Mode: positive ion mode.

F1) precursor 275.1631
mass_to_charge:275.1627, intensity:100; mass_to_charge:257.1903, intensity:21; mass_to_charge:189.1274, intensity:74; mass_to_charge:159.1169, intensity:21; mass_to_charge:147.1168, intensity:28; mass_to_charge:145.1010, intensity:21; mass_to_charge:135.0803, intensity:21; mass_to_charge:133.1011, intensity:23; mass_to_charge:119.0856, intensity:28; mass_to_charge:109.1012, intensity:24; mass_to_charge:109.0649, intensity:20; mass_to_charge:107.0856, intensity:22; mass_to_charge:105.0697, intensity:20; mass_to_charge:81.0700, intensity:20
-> Composition C17H23O3+; not identified further. (p = 1.00). Retention 250 s.
Annotated peaks: 81.0700: C6H9+; 105.0697: C8H9+; 107.0856: C8H11+; 109.0649: C7H9O+; 109.1012: C8H13+; 119.0856: C9H11+; 133.1011: C10H13+; 145.1010: C11H13+; 147.1168: C11H15+; 159.1169: C12H15+; 189.1274: C13H17O+ (loss of C4H6O2); 275.1627: precursor

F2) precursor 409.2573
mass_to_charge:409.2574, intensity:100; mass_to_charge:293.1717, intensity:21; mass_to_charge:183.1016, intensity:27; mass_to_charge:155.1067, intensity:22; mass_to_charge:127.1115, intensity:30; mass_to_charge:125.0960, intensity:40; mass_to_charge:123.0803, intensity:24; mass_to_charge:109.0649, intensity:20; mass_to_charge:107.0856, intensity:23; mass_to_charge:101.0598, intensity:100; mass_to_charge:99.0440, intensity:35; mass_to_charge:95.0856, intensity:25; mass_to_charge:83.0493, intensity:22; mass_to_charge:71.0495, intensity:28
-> Tentative composition C23H37O6+. Another ion of the same compound would help confirm this. (p = 0.62). Retention 277 s.
Annotated peaks: 71.0495: C4H7O+; 83.0493: C5H7O+; 95.0856: C7H11+; 99.0440: C5H7O2+; 101.0598: C5H9O2+; 107.0856: C8H11+; 109.0649: C7H9O+; 127.1115: C8H15O+; 155.1067: C9H15O2+; 183.1016: C10H15O3+; 409.2574: precursor

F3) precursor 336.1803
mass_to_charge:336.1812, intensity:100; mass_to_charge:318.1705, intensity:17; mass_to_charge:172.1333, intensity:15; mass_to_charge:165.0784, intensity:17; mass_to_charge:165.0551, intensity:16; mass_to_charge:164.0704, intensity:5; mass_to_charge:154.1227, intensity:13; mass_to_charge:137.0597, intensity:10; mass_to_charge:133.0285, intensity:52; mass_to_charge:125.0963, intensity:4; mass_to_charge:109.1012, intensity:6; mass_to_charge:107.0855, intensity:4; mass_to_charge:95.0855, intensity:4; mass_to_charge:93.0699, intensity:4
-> Likely formula C18H25NO5 ([M+H]+, ion C18H26NO5+). (p = 0.78). Retention 264 s.
Annotated peaks: 93.0699: C7H9+; 95.0855: C7H11+; 107.0855: C8H11+; 109.1012: C8H13+; 133.0285: C8H5O2+; 137.0597: C8H9O2+; 154.1227: C9H16NO+; 164.0704: C9H10NO2+; 165.0551: C9H9O3+; 165.0784: C9H11NO2+•; 172.1333: C9H18NO2+; 318.1705: C18H24NO4+ (loss of H2O); 336.1812: precursor

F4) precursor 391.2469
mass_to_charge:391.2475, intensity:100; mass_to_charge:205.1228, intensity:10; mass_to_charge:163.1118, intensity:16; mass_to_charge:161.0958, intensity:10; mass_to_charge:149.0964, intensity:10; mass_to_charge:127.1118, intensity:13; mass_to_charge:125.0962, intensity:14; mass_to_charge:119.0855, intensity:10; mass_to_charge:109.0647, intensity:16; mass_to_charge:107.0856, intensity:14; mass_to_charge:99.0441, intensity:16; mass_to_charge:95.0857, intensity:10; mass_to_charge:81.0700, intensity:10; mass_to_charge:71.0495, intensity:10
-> Composition C23H35O5+; not identified further. (p = 1.00). Retention 268 s.
Annotated peaks: 71.0495: C4H7O+; 81.0700: C6H9+; 95.0857: C7H11+; 99.0441: C5H7O2+; 107.0856: C8H11+; 109.0647: C7H9O+; 119.0855: C9H11+; 127.1118: C8H15O+; 149.0964: C10H13O+; 161.0958: C11H13O+; 163.1118: C11H15O+; 205.1228: C13H17O2+; 391.2475: precursor

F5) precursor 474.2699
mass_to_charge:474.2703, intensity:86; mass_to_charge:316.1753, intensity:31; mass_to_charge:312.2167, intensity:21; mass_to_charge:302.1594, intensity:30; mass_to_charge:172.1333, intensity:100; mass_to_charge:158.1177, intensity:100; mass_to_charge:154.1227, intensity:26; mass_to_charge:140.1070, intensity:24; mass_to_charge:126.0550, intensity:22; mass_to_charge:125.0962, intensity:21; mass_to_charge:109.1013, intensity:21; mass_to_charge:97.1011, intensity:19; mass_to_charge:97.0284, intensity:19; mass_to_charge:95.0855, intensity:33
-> The ion is best explained as C23H40NO9+. Retention 245 s.
Annotated peaks: 95.0855: C7H11+; 97.0284: C5H5O2+; 97.1011: C7H13+; 109.1013: C8H13+; 126.0550: C6H8NO2+; 140.1070: C8H14NO+; 154.1227: C9H16NO+; 158.1177: C8H16NO2+; 172.1333: C9H18NO2+; 302.1594: C14H24NO6+; 312.2167: C17H30NO4+; 316.1753: C15H26NO6+; 474.2703: precursor

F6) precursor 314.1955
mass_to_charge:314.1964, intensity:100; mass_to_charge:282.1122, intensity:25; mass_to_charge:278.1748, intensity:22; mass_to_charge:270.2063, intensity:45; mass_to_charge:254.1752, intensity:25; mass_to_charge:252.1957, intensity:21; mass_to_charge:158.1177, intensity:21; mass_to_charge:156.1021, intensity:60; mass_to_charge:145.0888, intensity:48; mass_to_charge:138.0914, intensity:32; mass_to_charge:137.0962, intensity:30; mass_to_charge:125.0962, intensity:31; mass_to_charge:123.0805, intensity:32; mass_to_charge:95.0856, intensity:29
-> Tentative composition C16H28NO5+. (p = 0.85). Retention 247 s.
Annotated peaks: 95.0856: C7H11+; 137.0962: C9H13O+; 138.0914: C8H12NO+; 145.0888: C10H11N+•; 156.1021: C8H14NO2+; 158.1177: C8H16NO2+; 252.1957: C15H26NO2+ (loss of CH2O3); 254.1752: C14H24NO3+ (loss of C2H4O2); 270.2063: C15H28NO3+ (loss of CO2); 278.1748: C16H24NO3+ (loss of 2 H2O); 314.1964: precursor

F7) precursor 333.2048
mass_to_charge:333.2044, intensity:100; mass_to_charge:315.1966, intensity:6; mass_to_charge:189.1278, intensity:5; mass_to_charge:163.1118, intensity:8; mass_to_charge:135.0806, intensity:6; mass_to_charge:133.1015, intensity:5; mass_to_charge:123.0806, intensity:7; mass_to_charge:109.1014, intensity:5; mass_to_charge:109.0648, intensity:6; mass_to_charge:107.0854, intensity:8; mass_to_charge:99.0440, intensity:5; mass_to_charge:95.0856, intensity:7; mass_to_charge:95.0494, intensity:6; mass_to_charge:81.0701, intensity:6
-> Composition C20H29O4+; not identified further. (p = 0.93). Retention 283 s.
Annotated peaks: 81.0701: C6H9+; 95.0494: C6H7O+; 95.0856: C7H11+; 99.0440: C5H7O2+; 107.0854: C8H11+; 109.0648: C7H9O+; 109.1014: C8H13+; 133.1015: C10H13+; 163.1118: C11H15O+; 189.1278: C13H17O+; 315.1966: C20H27O3+ (loss of H2O); 333.2044: precursor

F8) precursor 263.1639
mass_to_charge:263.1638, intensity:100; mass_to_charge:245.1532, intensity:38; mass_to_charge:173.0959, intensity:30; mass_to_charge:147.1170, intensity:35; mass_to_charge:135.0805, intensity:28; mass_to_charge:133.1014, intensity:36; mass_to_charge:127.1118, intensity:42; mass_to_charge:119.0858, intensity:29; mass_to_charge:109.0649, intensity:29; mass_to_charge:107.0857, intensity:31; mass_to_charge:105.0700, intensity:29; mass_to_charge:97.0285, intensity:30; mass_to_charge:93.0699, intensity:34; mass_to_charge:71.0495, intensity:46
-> Composition C16H23O3+; not identified further. (p = 1.00). Retention 235 s.
Annotated peaks: 71.0495: C4H7O+; 93.0699: C7H9+; 97.0285: C5H5O2+; 105.0700: C8H9+; 107.0857: C8H11+; 109.0649: C7H9O+; 119.0858: C9H11+; 127.1118: C8H15O+; 133.1014: C10H13+; 147.1170: C11H15+; 173.0959: C12H13O+ (loss of C4H10O2); 245.1532: C16H21O2+ (loss of H2O); 263.1638: precursor

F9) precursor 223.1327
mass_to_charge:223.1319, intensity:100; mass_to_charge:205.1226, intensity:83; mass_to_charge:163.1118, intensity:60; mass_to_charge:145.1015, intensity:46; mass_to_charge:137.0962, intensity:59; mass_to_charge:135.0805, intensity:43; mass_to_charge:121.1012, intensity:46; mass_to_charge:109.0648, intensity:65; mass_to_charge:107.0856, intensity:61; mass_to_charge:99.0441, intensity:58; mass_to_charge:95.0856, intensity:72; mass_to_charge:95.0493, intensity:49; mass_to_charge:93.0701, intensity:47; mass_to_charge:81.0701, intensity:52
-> Composition C13H19O3+; not identified further. (p = 0.99). Retention 246 s.
Annotated peaks: 81.0701: C6H9+; 93.0701: C7H9+; 95.0493: C6H7O+; 95.0856: C7H11+; 99.0441: C5H7O2+; 107.0856: C8H11+; 109.0648: C7H9O+; 137.0962: C9H13O+ (loss of C4H6O2); 145.1015: C11H13+ (loss of C2H6O3); 163.1118: C11H15O+ (loss of C2H4O2); 205.1226: C13H17O2+ (loss of H2O); 223.1319: precursor

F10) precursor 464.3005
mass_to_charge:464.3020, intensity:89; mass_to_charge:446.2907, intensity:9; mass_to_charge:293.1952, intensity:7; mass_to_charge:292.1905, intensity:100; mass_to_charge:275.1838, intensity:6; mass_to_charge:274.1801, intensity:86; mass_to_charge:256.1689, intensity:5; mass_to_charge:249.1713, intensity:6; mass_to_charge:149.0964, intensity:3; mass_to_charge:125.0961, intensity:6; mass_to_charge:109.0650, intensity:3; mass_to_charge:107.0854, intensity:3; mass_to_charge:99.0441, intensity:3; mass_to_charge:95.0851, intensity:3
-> Composition C26H42NO6+; not identified further. (p = 0.93). Retention 240 s.
Annotated peaks: 256.1689: C17H22NO+; 274.1801: C17H24NO2+; 292.1905: C17H26NO3+; 446.2907: C26H40NO5+ (loss of H2O); 464.3020: precursor

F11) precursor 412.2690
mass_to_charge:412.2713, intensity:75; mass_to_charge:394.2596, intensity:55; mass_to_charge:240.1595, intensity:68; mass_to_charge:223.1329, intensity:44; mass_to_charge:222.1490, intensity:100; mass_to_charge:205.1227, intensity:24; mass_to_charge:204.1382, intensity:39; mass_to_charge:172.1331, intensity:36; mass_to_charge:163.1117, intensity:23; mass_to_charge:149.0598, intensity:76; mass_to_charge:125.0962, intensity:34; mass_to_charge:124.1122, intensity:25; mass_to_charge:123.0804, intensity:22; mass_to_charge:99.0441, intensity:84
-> Tentative composition C22H38NO6+. (p = 0.81). Retention 270 s.
Annotated peaks: 99.0441: C5H7O2+; 124.1122: C8H14N+; 149.0598: C9H9O2+; 163.1117: C11H15O+; 172.1331: C9H18NO2+; 204.1382: C13H18NO+; 205.1227: C13H17O2+; 222.1490: C13H20NO2+; 223.1329: C13H19O3+; 240.1595: C13H22NO3+; 394.2596: C22H36NO5+ (loss of H2O); 412.2713: precursor

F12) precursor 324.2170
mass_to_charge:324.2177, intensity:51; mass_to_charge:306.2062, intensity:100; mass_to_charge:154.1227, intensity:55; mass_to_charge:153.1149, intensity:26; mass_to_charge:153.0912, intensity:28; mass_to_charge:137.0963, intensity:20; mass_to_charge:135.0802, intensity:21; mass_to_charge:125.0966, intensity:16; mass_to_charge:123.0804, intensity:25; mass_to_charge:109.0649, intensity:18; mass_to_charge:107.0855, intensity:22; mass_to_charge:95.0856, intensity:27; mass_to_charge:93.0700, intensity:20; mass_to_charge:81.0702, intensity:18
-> Composition C18H30NO4+; not identified further. (p = 0.99). Retention 282 s.
Annotated peaks: 81.0702: C6H9+; 93.0700: C7H9+; 95.0856: C7H11+; 107.0855: C8H11+; 109.0649: C7H9O+; 137.0963: C9H13O+; 153.0912: C9H13O2+; 154.1227: C9H16NO+; 306.2062: C18H28NO3+ (loss of H2O); 324.2177: precursor

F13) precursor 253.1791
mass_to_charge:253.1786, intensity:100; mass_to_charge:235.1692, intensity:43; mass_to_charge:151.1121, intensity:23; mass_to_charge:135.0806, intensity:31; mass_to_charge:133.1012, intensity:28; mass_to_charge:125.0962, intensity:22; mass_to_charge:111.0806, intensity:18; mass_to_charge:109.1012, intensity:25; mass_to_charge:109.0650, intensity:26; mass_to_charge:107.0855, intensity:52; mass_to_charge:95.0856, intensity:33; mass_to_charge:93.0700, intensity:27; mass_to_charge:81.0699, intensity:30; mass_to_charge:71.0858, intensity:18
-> Likely formula C15H24O3 ([M+H]+, ion C15H25O3+). (p = 0.90). Retention 275 s.
Annotated peaks: 71.0858: C5H11+; 81.0699: C6H9+; 93.0700: C7H9+; 95.0856: C7H11+; 107.0855: C8H11+; 109.0650: C7H9O+; 109.1012: C8H13+; 111.0806: C7H11O+; 133.1012: C10H13+; 151.1121: C10H15O+; 235.1692: C15H23O2+ (loss of H2O); 253.1786: precursor

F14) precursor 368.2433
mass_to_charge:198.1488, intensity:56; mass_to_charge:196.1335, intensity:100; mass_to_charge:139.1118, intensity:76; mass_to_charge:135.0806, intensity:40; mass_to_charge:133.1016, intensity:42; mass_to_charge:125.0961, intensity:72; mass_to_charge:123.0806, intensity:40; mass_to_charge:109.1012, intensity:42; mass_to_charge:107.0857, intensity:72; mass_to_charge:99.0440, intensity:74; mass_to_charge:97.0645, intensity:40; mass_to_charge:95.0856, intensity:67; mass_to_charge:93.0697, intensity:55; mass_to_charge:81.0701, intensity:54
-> Composition C20H34NO5+; not identified further. (p = 0.96). Retention 277 s.
Annotated peaks: 81.0701: C6H9+; 93.0697: C7H9+; 95.0856: C7H11+; 97.0645: C6H9O+; 99.0440: C5H7O2+; 107.0857: C8H11+; 109.1012: C8H13+; 133.1016: C10H13+; 139.1118: C9H15O+; 196.1335: C11H18NO2+; 198.1488: C11H20NO2+

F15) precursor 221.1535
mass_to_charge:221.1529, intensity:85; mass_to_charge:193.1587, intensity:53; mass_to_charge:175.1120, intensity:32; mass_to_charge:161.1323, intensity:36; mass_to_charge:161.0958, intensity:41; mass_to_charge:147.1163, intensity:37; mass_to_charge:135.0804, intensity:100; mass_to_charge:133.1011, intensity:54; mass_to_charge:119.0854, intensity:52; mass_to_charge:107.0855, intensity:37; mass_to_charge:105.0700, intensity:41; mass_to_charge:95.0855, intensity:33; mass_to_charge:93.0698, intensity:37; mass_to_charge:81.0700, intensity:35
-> Composition C14H21O2+; not identified further. (p = 1.00). Retention 278 s.
Annotated peaks: 81.0700: C6H9+; 93.0698: C7H9+; 95.0855: C7H11+; 105.0700: C8H9+; 107.0855: C8H11+; 119.0854: C9H11+; 133.1011: C10H13+ (loss of C4H8O2); 147.1163: C11H15+ (loss of C3H6O2); 161.0958: C11H13O+ (loss of C3H8O); 161.1323: C12H17+ (loss of C2H4O2); 175.1120: C12H15O+ (loss of C2H6O); 193.1587: C13H21O+ (loss of CO); 221.1529: precursor

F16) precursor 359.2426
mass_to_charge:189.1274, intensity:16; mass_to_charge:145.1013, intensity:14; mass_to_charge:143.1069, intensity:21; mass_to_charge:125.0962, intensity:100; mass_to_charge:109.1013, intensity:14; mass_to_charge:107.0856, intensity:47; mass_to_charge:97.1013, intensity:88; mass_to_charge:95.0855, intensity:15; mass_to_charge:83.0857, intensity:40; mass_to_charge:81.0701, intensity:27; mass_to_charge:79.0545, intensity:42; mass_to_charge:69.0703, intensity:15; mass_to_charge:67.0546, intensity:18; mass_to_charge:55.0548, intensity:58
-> Tentative composition C19H35O6+. Another ion of the same compound would help confirm this. (p = 0.68). Retention 249 s.
Annotated peaks: 55.0548: C4H7+; 67.0546: C5H7+; 69.0703: C5H9+; 79.0545: C6H7+; 81.0701: C6H9+; 83.0857: C6H11+; 95.0855: C7H11+; 97.1013: C7H13+; 107.0856: C8H11+; 109.1013: C8H13+; 143.1069: C8H15O2+; 145.1013: C11H13+; 189.1274: C13H17O+

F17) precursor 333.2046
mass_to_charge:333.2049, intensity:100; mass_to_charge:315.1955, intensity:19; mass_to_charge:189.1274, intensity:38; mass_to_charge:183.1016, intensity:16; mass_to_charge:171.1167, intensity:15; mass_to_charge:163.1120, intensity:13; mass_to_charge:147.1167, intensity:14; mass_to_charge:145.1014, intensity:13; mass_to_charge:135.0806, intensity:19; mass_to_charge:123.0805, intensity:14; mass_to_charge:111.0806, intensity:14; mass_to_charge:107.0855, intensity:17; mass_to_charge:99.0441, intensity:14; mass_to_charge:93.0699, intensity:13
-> Composition C20H29O4+; not identified further. (p = 1.00). Retention 252 s.
Annotated peaks: 93.0699: C7H9+; 99.0441: C5H7O2+; 107.0855: C8H11+; 111.0806: C7H11O+; 145.1014: C11H13+; 147.1167: C11H15+; 163.1120: C11H15O+; 171.1167: C13H15+; 183.1016: C10H15O3+; 189.1274: C13H17O+; 315.1955: C20H27O3+ (loss of H2O); 333.2049: precursor

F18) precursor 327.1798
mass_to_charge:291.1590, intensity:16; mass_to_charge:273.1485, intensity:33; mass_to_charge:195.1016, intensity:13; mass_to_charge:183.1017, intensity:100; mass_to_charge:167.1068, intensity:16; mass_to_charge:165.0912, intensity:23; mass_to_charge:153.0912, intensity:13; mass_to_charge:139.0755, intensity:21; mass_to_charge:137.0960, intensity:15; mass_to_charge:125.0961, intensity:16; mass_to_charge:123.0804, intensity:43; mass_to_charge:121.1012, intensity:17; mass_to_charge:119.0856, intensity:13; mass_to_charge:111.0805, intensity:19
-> Composition C17H27O6+; not identified further. (p = 0.94). Retention 238 s.
Annotated peaks: 111.0805: C7H11O+; 119.0856: C9H11+; 137.0960: C9H13O+; 139.0755: C8H11O2+; 153.0912: C9H13O2+; 165.0912: C10H13O2+; 167.1068: C10H15O2+; 183.1017: C10H15O3+; 195.1016: C11H15O3+; 273.1485: C17H21O3+ (loss of 3 H2O); 291.1590: C17H23O4+ (loss of 2 H2O)

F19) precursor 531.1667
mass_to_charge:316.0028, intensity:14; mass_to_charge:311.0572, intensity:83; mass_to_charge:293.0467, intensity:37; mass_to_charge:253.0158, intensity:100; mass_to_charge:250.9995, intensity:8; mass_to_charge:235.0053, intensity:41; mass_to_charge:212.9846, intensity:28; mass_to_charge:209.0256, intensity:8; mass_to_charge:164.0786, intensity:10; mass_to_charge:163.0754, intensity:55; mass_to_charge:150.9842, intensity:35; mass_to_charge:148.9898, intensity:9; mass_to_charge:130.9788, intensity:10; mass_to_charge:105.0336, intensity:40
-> Unknown. Retention 261 s.

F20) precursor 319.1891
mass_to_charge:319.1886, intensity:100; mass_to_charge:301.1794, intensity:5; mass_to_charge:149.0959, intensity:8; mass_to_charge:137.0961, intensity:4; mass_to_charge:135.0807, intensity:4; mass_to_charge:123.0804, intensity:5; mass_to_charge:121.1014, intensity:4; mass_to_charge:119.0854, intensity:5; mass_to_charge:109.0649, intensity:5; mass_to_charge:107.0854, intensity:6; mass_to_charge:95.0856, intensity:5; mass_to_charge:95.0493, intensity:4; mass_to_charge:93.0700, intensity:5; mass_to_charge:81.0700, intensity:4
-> Not annotated. Retention 257 s.

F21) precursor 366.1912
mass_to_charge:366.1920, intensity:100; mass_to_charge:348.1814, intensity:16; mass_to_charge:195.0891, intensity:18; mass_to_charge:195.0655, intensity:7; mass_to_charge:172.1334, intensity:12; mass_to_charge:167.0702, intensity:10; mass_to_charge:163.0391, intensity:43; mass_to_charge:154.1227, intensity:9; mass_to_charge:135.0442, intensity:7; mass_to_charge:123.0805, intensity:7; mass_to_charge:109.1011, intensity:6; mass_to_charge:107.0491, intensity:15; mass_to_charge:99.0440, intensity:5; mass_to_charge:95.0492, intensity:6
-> Best formula C19H27NO6 as [M+H]+; not identified further. Retention 263 s.
Annotated peaks: 95.0492: C6H7O+; 99.0440: C5H7O2+; 107.0491: C7H7O+; 109.1011: C8H13+; 135.0442: C8H7O2+; 154.1227: C9H16NO+; 163.0391: C9H7O3+; 167.0702: C9H11O3+; 172.1334: C9H18NO2+; 195.0655: C10H11O4+; 195.0891: C10H13NO3+•; 348.1814: C19H26NO5+ (loss of H2O); 366.1920: precursor

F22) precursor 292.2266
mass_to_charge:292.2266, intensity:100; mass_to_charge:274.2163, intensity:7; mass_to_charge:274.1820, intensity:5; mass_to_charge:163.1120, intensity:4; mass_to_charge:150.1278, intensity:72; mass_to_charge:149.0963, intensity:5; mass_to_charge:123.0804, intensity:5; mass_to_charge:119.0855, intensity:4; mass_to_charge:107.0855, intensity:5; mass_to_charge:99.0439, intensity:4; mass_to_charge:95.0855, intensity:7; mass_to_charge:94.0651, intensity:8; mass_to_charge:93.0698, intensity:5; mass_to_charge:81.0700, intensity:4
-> Composition C18H30NO2+; not identified further. (p = 0.99). Retention 270 s.
Annotated peaks: 81.0700: C6H9+; 93.0698: C7H9+; 94.0651: C6H8N+; 95.0855: C7H11+; 99.0439: C5H7O2+; 107.0855: C8H11+; 119.0855: C9H11+; 149.0963: C10H13O+; 150.1278: C10H16N+; 163.1120: C11H15O+; 274.2163: C18H28NO+ (loss of H2O); 292.2266: precursor

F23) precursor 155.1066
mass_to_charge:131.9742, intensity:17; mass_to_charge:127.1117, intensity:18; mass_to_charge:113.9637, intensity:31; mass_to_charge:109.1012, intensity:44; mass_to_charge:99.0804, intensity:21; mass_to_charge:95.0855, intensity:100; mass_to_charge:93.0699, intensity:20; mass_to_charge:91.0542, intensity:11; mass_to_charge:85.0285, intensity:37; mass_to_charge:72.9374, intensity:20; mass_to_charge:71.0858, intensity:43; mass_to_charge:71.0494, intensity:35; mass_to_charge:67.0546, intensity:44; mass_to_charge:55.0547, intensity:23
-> Composition C9H15O2+; not identified further. (p = 1.00). Retention 238 s.
Annotated peaks: 55.0547: C4H7+; 67.0546: C5H7+ (loss of C4H8O2); 71.0494: C4H7O+ (loss of C5H8O); 71.0858: C5H11+ (loss of C4H4O2); 85.0285: C4H5O2+ (loss of C5H10); 91.0542: C7H7+ (loss of C2H8O2); 93.0699: C7H9+ (loss of C2H6O2); 95.0855: C7H11+ (loss of C2H4O2); 99.0804: C6H11O+ (loss of C3H4O); 109.1012: C8H13+ (loss of CH2O2); 127.1117: C8H15O+ (loss of CO)

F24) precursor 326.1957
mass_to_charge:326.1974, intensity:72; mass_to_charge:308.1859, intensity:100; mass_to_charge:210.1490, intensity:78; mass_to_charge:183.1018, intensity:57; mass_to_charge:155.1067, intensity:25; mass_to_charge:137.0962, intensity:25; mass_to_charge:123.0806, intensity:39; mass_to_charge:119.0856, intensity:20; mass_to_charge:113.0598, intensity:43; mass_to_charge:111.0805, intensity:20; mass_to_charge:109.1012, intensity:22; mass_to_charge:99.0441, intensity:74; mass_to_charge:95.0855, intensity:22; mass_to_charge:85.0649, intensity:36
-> Tentative composition C17H28NO5+. (p = 0.87). Retention 242 s.
Annotated peaks: 85.0649: C5H9O+; 95.0855: C7H11+; 99.0441: C5H7O2+; 109.1012: C8H13+; 111.0805: C7H11O+; 113.0598: C6H9O2+; 119.0856: C9H11+; 137.0962: C9H13O+; 155.1067: C9H15O2+; 183.1018: C10H15O3+; 210.1490: C12H20NO2+; 308.1859: C17H26NO4+ (loss of H2O); 326.1974: precursor

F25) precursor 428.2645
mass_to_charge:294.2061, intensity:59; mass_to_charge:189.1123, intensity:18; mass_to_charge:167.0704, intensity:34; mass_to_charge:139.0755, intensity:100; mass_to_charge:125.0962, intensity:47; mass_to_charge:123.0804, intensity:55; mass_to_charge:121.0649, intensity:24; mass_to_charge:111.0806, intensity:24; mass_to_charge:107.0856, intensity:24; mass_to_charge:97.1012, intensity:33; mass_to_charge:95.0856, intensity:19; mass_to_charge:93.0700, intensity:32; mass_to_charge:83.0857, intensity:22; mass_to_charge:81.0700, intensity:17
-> Tentative composition C22H38NO7+. (p = 0.78). Retention 242 s.
Annotated peaks: 81.0700: C6H9+; 83.0857: C6H11+; 93.0700: C7H9+; 95.0856: C7H11+; 97.1012: C7H13+; 107.0856: C8H11+; 111.0806: C7H11O+; 121.0649: C8H9O+; 139.0755: C8H11O2+; 167.0704: C9H11O3+; 189.1123: C9H17O4+; 294.2061: C17H28NO3+

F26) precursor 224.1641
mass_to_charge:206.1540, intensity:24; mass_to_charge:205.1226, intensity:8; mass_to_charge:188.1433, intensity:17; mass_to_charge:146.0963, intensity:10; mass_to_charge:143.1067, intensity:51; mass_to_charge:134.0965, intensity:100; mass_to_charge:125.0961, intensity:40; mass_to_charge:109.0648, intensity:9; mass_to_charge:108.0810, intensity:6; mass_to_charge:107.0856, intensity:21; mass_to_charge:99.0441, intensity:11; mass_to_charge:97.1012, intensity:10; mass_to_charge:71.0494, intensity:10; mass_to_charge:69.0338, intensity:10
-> Composition C13H22NO2+; not identified further. (p = 1.00). Retention 253 s.
Annotated peaks: 69.0338: C4H5O+; 71.0494: C4H7O+; 97.1012: C7H13+; 99.0441: C5H7O2+; 107.0856: C8H11+; 108.0810: C7H10N+; 109.0648: C7H9O+; 134.0965: C9H12N+ (loss of C4H10O2); 143.1067: C8H15O2+ (loss of C5H7N); 146.0963: C10H12N+ (loss of C3H10O2); 188.1433: C13H18N+ (loss of 2 H2O); 206.1540: C13H20NO+ (loss of H2O)

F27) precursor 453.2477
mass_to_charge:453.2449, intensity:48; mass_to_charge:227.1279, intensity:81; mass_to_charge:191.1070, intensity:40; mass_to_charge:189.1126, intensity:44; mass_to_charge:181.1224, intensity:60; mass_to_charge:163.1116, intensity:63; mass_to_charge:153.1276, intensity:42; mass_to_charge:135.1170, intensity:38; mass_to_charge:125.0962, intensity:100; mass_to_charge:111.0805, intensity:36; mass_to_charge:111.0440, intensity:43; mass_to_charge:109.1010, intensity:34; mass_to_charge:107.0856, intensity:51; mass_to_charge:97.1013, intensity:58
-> Composition C24H37O8+; not identified further. (p = 0.95). Retention 283 s.
Annotated peaks: 97.1013: C7H13+; 107.0856: C8H11+; 109.1010: C8H13+; 111.0440: C6H7O2+; 111.0805: C7H11O+; 135.1170: C10H15+; 153.1276: C10H17O+; 163.1116: C11H15O+; 181.1224: C11H17O2+; 189.1126: C9H17O4+; 191.1070: C12H15O2+; 227.1279: C12H19O4+; 453.2449: precursor

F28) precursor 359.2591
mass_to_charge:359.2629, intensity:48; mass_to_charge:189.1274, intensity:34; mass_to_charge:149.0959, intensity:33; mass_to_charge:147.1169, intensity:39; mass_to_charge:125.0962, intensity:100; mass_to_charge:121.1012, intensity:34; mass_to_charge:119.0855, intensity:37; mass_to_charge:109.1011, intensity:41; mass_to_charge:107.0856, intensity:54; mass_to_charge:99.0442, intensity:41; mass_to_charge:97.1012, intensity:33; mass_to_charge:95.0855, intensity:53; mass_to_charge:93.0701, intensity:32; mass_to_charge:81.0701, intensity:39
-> Tentative composition C23H35O3+. (p = 0.78). Retention 253 s.
Annotated peaks: 81.0701: C6H9+; 93.0701: C7H9+; 95.0855: C7H11+; 97.1012: C7H13+; 99.0442: C5H7O2+; 107.0856: C8H11+; 109.1011: C8H13+; 119.0855: C9H11+; 147.1169: C11H15+; 149.0959: C10H13O+; 189.1274: C13H17O+

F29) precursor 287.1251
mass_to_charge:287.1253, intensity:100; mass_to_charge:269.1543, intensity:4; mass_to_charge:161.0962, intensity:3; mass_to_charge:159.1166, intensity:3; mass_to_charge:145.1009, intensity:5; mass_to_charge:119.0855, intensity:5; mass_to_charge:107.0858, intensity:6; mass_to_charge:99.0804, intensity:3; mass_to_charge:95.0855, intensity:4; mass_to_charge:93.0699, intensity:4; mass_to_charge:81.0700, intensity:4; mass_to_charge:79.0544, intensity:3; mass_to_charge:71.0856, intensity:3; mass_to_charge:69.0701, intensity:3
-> Likely formula C15H20O4 ([M+Na]+, ion C15H20NaO4+). (p = 0.97). Retention 269 s.
Annotated peaks: 69.0701: C5H9+; 71.0856: C5H11+; 79.0544: C6H7+; 81.0700: C6H9+; 93.0699: C7H9+; 95.0855: C7H11+; 99.0804: C6H11O+; 107.0858: C8H11+; 119.0855: C9H11+; 145.1009: C11H13+; 159.1166: C12H15+; 161.0962: C11H13O+; 287.1253: precursor

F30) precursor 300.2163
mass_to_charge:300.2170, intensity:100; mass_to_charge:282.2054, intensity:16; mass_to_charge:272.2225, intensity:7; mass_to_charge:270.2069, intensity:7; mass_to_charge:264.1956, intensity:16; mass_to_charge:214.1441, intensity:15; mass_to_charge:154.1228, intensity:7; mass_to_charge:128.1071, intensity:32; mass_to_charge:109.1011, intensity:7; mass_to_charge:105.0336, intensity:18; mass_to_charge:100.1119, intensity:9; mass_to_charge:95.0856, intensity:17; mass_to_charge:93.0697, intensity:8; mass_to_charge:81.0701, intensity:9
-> Tentative composition C16H30NO4+. (p = 0.76). Retention 256 s.
Annotated peaks: 81.0701: C6H9+; 93.0697: C7H9+; 95.0856: C7H11+; 100.1119: C6H14N+; 105.0336: C7H5O+; 109.1011: C8H13+; 128.1071: C7H14NO+; 154.1228: C9H16NO+; 214.1441: C11H20NO3+ (loss of C5H10O); 264.1956: C16H26NO2+ (loss of 2 H2O); 270.2069: C15H28NO3+ (loss of CH2O); 272.2225: C15H30NO3+ (loss of CO); 282.2054: C16H28NO3+ (loss of H2O); 300.2170: precursor

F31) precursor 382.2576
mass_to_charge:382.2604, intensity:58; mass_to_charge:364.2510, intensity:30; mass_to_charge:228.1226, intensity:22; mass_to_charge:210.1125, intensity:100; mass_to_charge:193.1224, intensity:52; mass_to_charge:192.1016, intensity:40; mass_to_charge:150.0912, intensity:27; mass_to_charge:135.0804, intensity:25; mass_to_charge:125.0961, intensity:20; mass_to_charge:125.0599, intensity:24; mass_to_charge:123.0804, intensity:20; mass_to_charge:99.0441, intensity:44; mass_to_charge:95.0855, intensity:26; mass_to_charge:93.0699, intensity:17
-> Composition C21H36NO5+; not identified further. (p = 0.99). Retention 269 s.
Annotated peaks: 93.0699: C7H9+; 95.0855: C7H11+; 99.0441: C5H7O2+; 125.0599: C7H9O2+; 150.0912: C9H12NO+; 192.1016: C11H14NO2+; 193.1224: C12H17O2+; 210.1125: C11H16NO3+; 228.1226: C11H18NO4+; 382.2604: precursor

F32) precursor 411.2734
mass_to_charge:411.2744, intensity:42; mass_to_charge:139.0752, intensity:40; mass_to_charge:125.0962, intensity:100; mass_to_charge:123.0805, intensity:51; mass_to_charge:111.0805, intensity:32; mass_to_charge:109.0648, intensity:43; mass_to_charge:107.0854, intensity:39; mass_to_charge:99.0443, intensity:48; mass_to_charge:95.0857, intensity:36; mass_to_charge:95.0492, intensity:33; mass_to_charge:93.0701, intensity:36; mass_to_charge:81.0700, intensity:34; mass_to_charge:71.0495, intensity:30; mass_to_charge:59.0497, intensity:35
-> Composition C23H39O6+; not identified further. (p = 1.00). Retention 239 s.
Annotated peaks: 59.0497: C3H7O+; 71.0495: C4H7O+; 81.0700: C6H9+; 93.0701: C7H9+; 95.0492: C6H7O+; 95.0857: C7H11+; 99.0443: C5H7O2+; 107.0854: C8H11+; 109.0648: C7H9O+; 111.0805: C7H11O+; 139.0752: C8H11O2+; 411.2744: precursor

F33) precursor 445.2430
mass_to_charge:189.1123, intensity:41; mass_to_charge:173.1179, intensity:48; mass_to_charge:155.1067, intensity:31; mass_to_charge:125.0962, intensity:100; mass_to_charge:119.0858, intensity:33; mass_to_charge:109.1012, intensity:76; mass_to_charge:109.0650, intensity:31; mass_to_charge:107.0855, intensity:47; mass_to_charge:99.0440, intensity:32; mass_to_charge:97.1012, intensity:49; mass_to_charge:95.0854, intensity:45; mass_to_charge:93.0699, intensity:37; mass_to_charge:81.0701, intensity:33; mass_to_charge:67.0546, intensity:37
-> Tentative composition C22H37O9+. (p = 0.81). Retention 259 s.
Annotated peaks: 67.0546: C5H7+; 81.0701: C6H9+; 93.0699: C7H9+; 95.0854: C7H11+; 97.1012: C7H13+; 99.0440: C5H7O2+; 107.0855: C8H11+; 109.0650: C7H9O+; 109.1012: C8H13+; 119.0858: C9H11+; 155.1067: C9H15O2+; 173.1179: C9H17O3+; 189.1123: C9H17O4+

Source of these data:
Mass spectrometer: Q Exactive
Study design: Study assesses how swabs used for collecting fecal samples affect LC-MS metabolomics. Swab types S1, S2 and S3 were extracted with water, ethanol or methanol at different concentrations, alongside swab-free blanks and fecal dilution series.
Run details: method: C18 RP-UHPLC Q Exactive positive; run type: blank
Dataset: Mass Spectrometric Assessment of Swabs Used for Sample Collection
